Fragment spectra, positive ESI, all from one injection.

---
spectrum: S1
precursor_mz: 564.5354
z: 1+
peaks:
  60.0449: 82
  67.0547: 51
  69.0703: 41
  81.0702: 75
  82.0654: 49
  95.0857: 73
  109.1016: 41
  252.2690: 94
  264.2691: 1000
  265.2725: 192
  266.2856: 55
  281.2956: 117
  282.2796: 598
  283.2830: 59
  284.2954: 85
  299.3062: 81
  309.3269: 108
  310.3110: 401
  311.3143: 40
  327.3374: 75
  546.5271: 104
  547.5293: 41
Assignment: Level 3: Cer 18:1;O2/18:1 | C36H69NO3 | [M+H]+. Double-bond positions are not determined. Eluted at 441 s.
Peaks:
60.0449 C2H6NO+
67.0547 C5H7+
69.0703 C5H9+
81.0702 C6H9+
82.0654 C5H8N+
95.0857 C7H11+
109.1016 C8H13+
252.2690 C17H34N+
264.2691 C18H34N+
266.2856 C18H36N+
282.2796 C18H36NO+
284.2954 C18H38NO+
310.3110 C20H40NO+
546.5271 C36H68NO2+ (H2O lost)

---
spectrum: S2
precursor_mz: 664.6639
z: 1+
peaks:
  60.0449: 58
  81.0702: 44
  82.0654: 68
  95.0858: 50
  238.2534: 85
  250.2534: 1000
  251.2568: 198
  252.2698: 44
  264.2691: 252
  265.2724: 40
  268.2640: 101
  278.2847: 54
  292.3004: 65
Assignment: Ion C43H86NO3+, likely [M+H]+ of C43H85NO3; structure open. Confidence 0.99. Eluted at 445 s.
Peaks:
60.0449 C2H6NO+
81.0702 C6H9+
82.0654 C5H8N+
95.0858 C7H11+
238.2534 C16H32N+
250.2534 C17H32N+
252.2698 C17H34N+
264.2691 C18H34N+
268.2640 C17H34NO+
278.2847 C19H36N+
292.3004 C20H38N+

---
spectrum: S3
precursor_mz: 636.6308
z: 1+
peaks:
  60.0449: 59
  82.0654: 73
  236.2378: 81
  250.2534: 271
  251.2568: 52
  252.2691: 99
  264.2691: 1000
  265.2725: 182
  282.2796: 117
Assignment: Level 3: Cer 18:1;O2/23:0 | C41H81NO3 | [M+H]+. Eluted at 448 s.
Peaks:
60.0449 C2H6NO+
82.0654 C5H8N+
236.2378 C16H30N+
250.2534 C17H32N+
252.2691 C17H34N+
264.2691 C18H34N+
282.2796 C18H36NO+

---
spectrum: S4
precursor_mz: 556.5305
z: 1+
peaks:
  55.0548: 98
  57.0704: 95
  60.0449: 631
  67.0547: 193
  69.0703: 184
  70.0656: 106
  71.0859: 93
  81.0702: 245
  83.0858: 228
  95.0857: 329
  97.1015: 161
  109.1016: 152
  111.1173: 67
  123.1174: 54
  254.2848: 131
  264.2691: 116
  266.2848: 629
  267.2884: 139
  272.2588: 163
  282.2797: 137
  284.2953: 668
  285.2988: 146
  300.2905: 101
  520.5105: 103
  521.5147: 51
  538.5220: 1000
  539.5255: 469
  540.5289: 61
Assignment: Ion C34H70NO4+, likely [M+H]+ of C34H69NO4; structure open. Likely class: Sphingolipids. Confidence 0.99. Eluted at 453 s.
Peaks:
55.0548 C4H7+
57.0704 C4H9+
60.0449 C2H6NO+
67.0547 C5H7+
69.0703 C5H9+
70.0656 C4H8N+
71.0859 C5H11+
81.0702 C6H9+
83.0858 C6H11+
95.0857 C7H11+
97.1015 C7H13+
109.1016 C8H13+
111.1173 C8H15+
123.1174 C9H15+
254.2848 C17H36N+
264.2691 C18H34N+
266.2848 C18H36N+
272.2588 C16H34NO2+
282.2797 C18H36NO+
284.2953 C18H38NO+
300.2905 C18H38NO2+
520.5105 C34H66NO2+ (2 H2O lost)
538.5220 C34H68NO3+ (H2O lost)

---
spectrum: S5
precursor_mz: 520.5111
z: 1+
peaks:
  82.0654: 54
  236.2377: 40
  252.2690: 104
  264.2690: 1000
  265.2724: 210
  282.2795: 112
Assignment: Cer 18:1;O2/16:0, C34H67NO3, [M+H-H2O]+; ceramide by its class-specific fragments. Eluted at 455 s.
Peaks:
82.0654 C5H8N+
236.2377 C16H30N+
252.2690 C17H34N+
264.2690 C18H34N+
282.2795 C18H36NO+

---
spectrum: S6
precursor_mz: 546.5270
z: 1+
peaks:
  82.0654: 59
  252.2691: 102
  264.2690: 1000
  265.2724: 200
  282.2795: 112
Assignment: [M+H-H2O]+ of Cer 18:1;O2/18:1, C36H69NO3 (rule-based lipid annotation). Eluted at 457 s.
Peaks:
82.0654 C5H8N+
252.2691 C17H34N+
264.2690 C18H34N+
282.2795 C18H36NO+

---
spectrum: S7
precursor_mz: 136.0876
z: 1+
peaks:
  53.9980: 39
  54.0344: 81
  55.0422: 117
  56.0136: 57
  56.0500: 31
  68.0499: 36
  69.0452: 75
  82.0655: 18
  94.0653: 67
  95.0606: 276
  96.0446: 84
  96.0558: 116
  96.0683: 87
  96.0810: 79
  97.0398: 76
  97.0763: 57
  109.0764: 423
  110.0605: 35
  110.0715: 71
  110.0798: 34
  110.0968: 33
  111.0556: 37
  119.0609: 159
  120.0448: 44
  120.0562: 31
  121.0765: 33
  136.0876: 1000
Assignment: Ion formula C7H10N3+; adduct and structure open. Confidence 0.94. Eluted at 458 s.
Peaks:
54.0344 C3H4N+ (C4H6N2 lost)
56.0500 C3H6N+ (C4H4N2 lost)
68.0499 C4H6N+ (C3H4N2 lost)
69.0452 C3H5N2+ (C4H5N lost)
82.0655 C5H8N+ (C2H2N2 lost)
94.0653 C6H8N+ (CH2N2 lost)
95.0606 C5H7N2+ (C2H3N lost)
96.0558 C4H6N3+ (C3H4 lost)
96.0810 C6H10N+ (CN2 lost)
97.0763 C5H9N2+ (C2HN lost)
109.0764 C6H9N2+ (HCN lost)
110.0715 C5H8N3+ (C2H2 lost)
119.0609 C7H7N2+ (NH3 lost)
120.0562 C6H6N3+ (CH4 lost)
136.0876 C7H10N3+ precursor

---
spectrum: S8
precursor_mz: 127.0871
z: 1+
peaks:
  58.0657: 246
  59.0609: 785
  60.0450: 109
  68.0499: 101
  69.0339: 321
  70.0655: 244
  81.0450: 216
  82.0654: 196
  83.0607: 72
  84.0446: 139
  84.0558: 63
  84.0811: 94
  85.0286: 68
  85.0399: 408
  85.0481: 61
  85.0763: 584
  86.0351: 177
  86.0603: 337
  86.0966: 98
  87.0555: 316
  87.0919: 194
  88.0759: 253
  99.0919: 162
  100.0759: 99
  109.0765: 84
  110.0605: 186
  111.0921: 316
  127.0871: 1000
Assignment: Ion formula C6H11N2O+; adduct and structure open. Confidence 0.99. Eluted at 459 s.
Peaks:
58.0657 C3H8N+ (C3H3NO lost)
59.0609 C2H7N2+ (C4H4O lost)
60.0450 C2H6NO+ (C4H5N lost)
68.0499 C4H6N+ (C2H5NO lost)
69.0339 C4H5O+ (C2H6N2 lost)
70.0655 C4H8N+ (C2H3NO lost)
81.0450 C4H5N2+ (C2H6O lost)
82.0654 C5H8N+ (CH3NO lost)
83.0607 C4H7N2+ (C2H4O lost)
84.0446 C4H6NO+ (C2H5N lost)
84.0811 C5H10N+ (HNCO lost)
85.0399 C3H5N2O+ (C3H6 lost)
85.0763 C4H9N2+ (C2H2O lost)
86.0603 C4H8NO+ (C2H3N lost)
87.0555 C3H7N2O+ (C3H4 lost)
88.0759 C4H10NO+ (C2HN lost)
99.0919 C5H11N2+ (CO lost)
100.0759 C5H10NO+ (HCN lost)
109.0765 C6H9N2+ (H2O lost)
110.0605 C6H8NO+ (NH3 lost)
127.0871 C6H11N2O+ precursor

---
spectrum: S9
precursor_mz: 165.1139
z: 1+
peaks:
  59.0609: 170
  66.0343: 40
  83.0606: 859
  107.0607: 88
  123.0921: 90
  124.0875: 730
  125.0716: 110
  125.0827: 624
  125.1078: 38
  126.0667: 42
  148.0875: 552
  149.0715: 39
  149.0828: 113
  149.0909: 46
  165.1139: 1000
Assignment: Ion formula C8H13N4+; adduct and structure open. Confidence 1.00. Eluted at 461 s.
Peaks:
59.0609 C2H7N2+ (C6H6N2 lost)
66.0343 C4H4N+ (C4H9N3 lost)
83.0606 C4H7N2+ (C4H6N2 lost)
107.0607 C6H7N2+ (C2H6N2 lost)
123.0921 C7H11N2+ (CH2N2 lost)
124.0875 C6H10N3+ (C2H3N lost)
125.0827 C5H9N4+ (C3H4 lost)
125.1078 C7H13N2+ (CN2 lost)
148.0875 C8H10N3+ (NH3 lost)
149.0828 C7H9N4+ (CH4 lost)
165.1139 C8H13N4+ precursor

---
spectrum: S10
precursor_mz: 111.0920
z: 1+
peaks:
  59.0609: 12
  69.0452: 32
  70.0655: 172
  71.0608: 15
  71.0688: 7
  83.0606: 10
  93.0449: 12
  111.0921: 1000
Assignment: Ion formula C6H11N2+; adduct and structure open. Confidence 1.00. Eluted at 462 s.
Peaks:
59.0609 C2H7N2+ (C4H4 lost)
69.0452 C3H5N2+ (C3H6 lost)
70.0655 C4H8N+ (C2H3N lost)
71.0608 C3H7N2+ (C3H4 lost)
83.0606 C4H7N2+ (C2H4 lost)
111.0921 C6H11N2+ precursor

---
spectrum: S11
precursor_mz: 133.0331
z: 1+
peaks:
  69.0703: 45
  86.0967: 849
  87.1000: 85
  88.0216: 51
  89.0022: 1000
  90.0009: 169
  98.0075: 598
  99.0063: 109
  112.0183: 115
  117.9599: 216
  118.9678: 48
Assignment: No annotation. Eluted at 472 s.

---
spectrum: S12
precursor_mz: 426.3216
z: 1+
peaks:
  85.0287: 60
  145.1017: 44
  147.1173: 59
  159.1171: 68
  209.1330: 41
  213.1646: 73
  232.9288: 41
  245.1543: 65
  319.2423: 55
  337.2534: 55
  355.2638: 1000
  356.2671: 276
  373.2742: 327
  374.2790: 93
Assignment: Level 2: cholic acid | C24H40O5 | [M+NH4]+ | CC(CCC(=O)O)C1CCC2C3C(O)CC4CC(O)CCC4(C)C3CC(O)C12C. Class: Lipids and lipid-like molecules > Steroids and steroid derivatives. Eluted at 475 s.
Peaks:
145.1017 C11H13+
147.1173 C11H15+
159.1171 C12H15+
209.1330 C16H17+
213.1646 C16H21+
337.2534 C24H33O+ (H11NO4 lost)
355.2638 C24H35O2+ (H9NO3 lost)
373.2742 C24H37O3+ (2 H2O + NH3 lost)

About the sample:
Source: Mus musculus
Instrument: Q-Exactive
Material: feces
Study: assorted dataset
Tags: hypoxia atherosclerosis sleep apnea
